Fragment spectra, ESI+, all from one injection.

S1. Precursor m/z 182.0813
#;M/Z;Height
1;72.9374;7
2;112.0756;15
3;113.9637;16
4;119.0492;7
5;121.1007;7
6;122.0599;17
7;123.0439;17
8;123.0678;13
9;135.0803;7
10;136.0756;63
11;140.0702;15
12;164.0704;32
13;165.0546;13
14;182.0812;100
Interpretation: Ion C9H12NO3+, likely [M+H]+ of C9H11NO3; structure open. Confidence 0.87. tR 135 s.

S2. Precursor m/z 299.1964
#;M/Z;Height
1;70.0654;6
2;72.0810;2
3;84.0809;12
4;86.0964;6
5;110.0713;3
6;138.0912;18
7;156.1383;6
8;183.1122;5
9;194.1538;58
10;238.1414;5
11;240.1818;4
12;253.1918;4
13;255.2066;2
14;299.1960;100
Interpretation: Fragments: 194.1538 C12H20NO+, 156.1383 C9H18NO+, 138.0912 C8H12NO+, 84.0809 C5H10N+. Best ion formula, uncertain: C15H27N2O4+. Confidence 0.89. tR 135 s.

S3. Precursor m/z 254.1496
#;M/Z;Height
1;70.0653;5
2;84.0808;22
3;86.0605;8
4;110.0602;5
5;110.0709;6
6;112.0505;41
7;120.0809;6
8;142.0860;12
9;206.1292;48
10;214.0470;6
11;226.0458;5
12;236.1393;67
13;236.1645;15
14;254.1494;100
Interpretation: Best ion formula, uncertain: C12H20N3O3+. Confidence 0.87. tR 138 s.

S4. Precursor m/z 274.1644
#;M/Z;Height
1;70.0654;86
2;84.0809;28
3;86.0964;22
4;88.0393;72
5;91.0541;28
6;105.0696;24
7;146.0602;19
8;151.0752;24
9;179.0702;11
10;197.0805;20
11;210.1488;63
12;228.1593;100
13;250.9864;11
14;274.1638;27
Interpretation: Main product ions: 228.1593 C12H22NO3+, 210.1488 C12H20NO2+, 88.0393 C3H6NO2+, 70.0654 C4H8N+. Ion C13H24NO5+, likely [M+H]+ of C13H23NO5; structure open. Confidence 0.79. tR 138 s.

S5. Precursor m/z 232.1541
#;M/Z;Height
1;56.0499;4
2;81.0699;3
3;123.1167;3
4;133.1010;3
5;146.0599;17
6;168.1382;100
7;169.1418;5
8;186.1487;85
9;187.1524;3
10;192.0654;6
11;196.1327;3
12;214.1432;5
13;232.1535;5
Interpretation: Main product ions: 214.1432 C11H20NO3+, 186.1487 C10H20NO2+, 168.1382 C10H18NO+. Ion formula C11H22NO4+; adduct and structure open. Class: Carboxylic acids and derivatives. Confidence 1.00. tR 140 s.

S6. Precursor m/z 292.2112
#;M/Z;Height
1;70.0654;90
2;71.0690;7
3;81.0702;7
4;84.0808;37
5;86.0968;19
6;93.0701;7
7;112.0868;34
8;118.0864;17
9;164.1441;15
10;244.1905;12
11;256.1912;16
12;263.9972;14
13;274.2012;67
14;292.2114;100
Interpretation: Fragments: 274.2012 C14H28NO4+, 70.0654 C4H8N+. Ion C14H30NO5+, likely [M+H]+ of C14H29NO5; structure open. Confidence 0.89. tR 140 s.

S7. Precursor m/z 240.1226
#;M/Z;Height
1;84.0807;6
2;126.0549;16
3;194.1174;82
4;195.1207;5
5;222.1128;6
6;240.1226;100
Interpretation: Peaks explained: 194.1174 C11H16NO2+, 126.0549 C6H8NO2+. Ion C12H18NO4+, likely [M+H]+ of C12H17NO4; structure open. Class: Carboxylic acids and derivatives. Confidence 0.99. tR 141 s.

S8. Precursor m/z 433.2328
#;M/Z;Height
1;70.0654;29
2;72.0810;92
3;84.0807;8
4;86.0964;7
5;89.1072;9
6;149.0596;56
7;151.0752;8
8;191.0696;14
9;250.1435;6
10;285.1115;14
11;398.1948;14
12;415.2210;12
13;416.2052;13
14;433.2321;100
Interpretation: Main product ions: 149.0596 C9H9O2+, 72.0810 C4H10N+. Ion formula C23H33N2O6+; adduct and structure open. Confidence 0.99. tR 142 s.

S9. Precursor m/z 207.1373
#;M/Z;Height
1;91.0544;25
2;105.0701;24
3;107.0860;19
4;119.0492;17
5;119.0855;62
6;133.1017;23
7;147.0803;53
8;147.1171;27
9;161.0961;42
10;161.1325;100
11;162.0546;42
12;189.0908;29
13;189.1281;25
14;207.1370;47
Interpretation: Main product ions: 161.1325 C12H17+, 161.0961 C11H13O+, 147.0803 C10H11O+, 119.0855 C9H11+. Ion formula C13H19O2+; adduct and structure open. Confidence 1.00. tR 143 s.

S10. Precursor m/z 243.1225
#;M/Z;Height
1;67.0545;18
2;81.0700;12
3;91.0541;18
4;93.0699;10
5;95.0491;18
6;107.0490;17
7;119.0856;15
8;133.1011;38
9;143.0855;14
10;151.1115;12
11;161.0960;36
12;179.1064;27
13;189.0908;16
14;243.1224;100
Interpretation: Main product ions: 179.1064 C11H15O2+, 161.0960 C11H13O+, 133.1011 C10H13+. Formula only (level 4): C12H18O5, [M+H]+. tR 144 s.

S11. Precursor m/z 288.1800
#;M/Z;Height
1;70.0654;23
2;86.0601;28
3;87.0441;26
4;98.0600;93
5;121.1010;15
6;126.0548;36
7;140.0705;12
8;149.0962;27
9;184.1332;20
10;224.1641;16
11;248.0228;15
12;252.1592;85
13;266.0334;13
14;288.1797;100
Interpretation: Fragment formulas: 252.1592 C14H22NO3+, 126.0548 C6H8NO2+, 98.0600 C5H8NO+, 86.0601 C4H8NO+. Ion C14H26NO5+, likely [M+H]+ of C14H25NO5; structure open. Confidence 0.87. tR 144 s.

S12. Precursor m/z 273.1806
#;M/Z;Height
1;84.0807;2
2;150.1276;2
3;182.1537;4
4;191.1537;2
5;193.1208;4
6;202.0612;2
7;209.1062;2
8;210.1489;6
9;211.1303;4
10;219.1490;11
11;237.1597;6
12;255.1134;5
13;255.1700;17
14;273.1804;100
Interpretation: Main product ions: 255.1700 C13H23N2O3+, 237.1597 C13H21N2O2+, 219.1490 C13H19N2O+, 210.1489 C12H20NO2+. Ion C13H25N2O4+, likely [M+H]+ of C13H24N2O4; structure open. Confidence 0.87. tR 146 s.

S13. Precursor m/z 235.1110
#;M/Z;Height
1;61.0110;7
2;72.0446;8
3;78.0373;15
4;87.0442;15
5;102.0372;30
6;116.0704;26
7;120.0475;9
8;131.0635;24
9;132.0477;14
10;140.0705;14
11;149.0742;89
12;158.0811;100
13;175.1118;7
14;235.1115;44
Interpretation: Ion C9H19N2O3S+, likely [M+H]+ of C9H18N2O3S; structure open. Confidence 0.94. tR 147 s.
Possible structures for C9H18N2O3S [M+H]+ (probability): CC(O)CC(=O)NCCC(=O)NCCS (in silico) (0.13); none of these (0.87)

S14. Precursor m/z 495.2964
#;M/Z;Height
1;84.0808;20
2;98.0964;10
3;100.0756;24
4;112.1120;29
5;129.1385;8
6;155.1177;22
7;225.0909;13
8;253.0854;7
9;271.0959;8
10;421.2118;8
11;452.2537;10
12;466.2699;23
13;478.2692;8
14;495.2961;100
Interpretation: Fragment formulas: 466.2699 C27H36N3O4+, 225.0909 C15H13O2+, 155.1177 C8H15N2O+, 112.1120 C7H14N+, 100.0756 C5H10NO+, 84.0808 C5H10N+. Ion C28H39N4O4+, likely [M+H]+ of C28H38N4O4; structure open. Class: Macrolactams. Confidence 0.98. tR 149 s.
Possible structures for C28H38N4O4 [M+H]+ (probability): O=C1CC2NCCCNCCCCN(CCCN1)C(=O)CCc1ccc(O)c(c1)Oc1ccc2cc1 (in silico) (0.18); none of these (0.82)

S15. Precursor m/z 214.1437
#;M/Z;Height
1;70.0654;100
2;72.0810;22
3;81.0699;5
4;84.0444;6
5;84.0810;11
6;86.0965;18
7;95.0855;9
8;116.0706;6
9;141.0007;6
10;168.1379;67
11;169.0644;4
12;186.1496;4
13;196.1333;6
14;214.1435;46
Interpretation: Fragment formulas: 168.1379 C10H18NO+, 72.0810 C4H10N+, 70.0654 C4H8N+. Ion C11H20NO3+, likely [M+H]+ of C11H19NO3; structure open. Class: Carboxylic acids and derivatives. Confidence 0.84. tR 153 s.

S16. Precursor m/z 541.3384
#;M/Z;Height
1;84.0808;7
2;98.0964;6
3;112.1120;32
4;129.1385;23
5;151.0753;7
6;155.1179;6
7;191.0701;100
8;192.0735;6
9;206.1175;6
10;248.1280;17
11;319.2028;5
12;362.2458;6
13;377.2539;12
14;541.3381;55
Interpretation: Assigned ions: 191.0701 C11H11O3+, 129.1385 C7H17N2+, 112.1120 C7H14N+. Ion C30H45N4O5+, likely [M+H]+ of C30H44N4O5; structure open. Confidence 0.90. tR 155 s.

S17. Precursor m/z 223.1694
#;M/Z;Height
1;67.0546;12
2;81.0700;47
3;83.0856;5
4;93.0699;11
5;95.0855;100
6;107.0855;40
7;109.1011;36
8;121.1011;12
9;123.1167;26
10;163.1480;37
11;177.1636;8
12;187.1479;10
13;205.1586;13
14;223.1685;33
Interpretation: Ion formula C14H23O2+; adduct and structure open. Confidence 1.00. tR 157 s.

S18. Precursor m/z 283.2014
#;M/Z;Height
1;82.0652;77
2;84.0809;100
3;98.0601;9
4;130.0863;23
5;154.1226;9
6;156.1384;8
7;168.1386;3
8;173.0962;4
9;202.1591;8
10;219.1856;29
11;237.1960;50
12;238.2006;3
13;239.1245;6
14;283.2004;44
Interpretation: Fragments: 237.1960 C14H25N2O+, 84.0809 C5H10N+, 82.0652 C5H8N+. Ion formula C15H27N2O3+; adduct and structure open. Class: Carboxylic acids and derivatives. Confidence 0.96. tR 158 s.

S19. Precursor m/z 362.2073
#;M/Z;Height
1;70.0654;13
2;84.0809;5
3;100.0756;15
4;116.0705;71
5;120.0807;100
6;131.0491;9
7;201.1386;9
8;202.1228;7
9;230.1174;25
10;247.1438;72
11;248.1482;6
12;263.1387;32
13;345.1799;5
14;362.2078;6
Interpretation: Peaks explained: 263.1387 C14H19N2O3+, 247.1438 C14H19N2O2+, 120.0807 C8H10N+, 116.0705 C5H10NO2+. Ion C19H28N3O4+, likely [M+H]+ of C19H27N3O4; structure open. Class: Carboxylic acids and derivatives. Confidence 0.99. tR 160 s.
Possible structures for C19H27N3O4 [M+H]+ (probability): NCCCCC(=O)NC(Cc1ccccc1)C(=O)N1CCCC1C(=O)O (in silico) (0.17); Val-Phe-Pro, CC(C)C(N)C(=O)NC(Cc1ccccc1)C(=O)N1CCCC1C(=O)O (0.04); none of these (0.79)

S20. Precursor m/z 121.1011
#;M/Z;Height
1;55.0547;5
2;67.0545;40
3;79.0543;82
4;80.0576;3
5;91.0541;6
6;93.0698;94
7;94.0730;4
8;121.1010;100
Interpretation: Fragment formulas: 93.0698 C7H9+, 79.0543 C6H7+, 67.0545 C5H7+. Ion formula C9H13+; adduct and structure open. Confidence 1.00. tR 160 s.

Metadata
Species: Mus musculus
Acquired on: Q Exactive
Run details: strain: C57BL/6N; time: pre sleep deprivation; method: C18 reverse phase, positive mode, Q Exactive; sleep: sleep deprivation; treatment: MV; material: stool; latitude and longitude as deposited: 42.06 N, 87.67 W; extract: methanol-water (1:1)
Study: ONR Primary - Stool
Keywords: sleep, GNPS, ONR, Stool, Metabolomics
Repository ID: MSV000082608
